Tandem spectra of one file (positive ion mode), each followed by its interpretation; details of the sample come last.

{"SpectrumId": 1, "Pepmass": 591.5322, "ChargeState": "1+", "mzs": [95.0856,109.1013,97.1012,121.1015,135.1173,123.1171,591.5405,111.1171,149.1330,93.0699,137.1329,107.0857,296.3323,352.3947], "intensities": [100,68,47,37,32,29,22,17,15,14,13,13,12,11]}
Ion formula C38H71O4+; adduct and structure open. tR 71.5 min.
Annotated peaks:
93.0699: C7H9+
95.0856: C7H11+
97.1012: C7H13+
107.0857: C8H11+
109.1013: C8H13+
111.1171: C8H15+
121.1015: C9H13+
123.1171: C9H15+
135.1173: C10H15+
137.1329: C10H17+
149.1330: C11H17+
591.5405: precursor

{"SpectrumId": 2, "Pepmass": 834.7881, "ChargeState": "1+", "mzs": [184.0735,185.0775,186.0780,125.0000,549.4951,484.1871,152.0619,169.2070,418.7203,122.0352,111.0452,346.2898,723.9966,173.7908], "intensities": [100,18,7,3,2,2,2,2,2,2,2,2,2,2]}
No confident match or formula. tR 71.6 min.

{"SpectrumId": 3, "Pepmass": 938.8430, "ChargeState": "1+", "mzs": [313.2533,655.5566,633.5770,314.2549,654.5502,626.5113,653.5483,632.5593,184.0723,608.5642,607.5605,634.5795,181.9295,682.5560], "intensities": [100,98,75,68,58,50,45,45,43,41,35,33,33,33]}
No annotation. tR 72.1 min.

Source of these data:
Species: Homo sapiens
Instrument: LTQ Orbitrap Velos
Study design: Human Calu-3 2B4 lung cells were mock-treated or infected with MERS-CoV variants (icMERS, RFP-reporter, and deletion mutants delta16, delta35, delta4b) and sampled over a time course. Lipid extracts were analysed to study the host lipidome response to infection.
This injection: treatment: icMERS-CoV infection; material: Calu-3 2B4 cells; time: 7 hours; method: lipidomics, positive mode
Study: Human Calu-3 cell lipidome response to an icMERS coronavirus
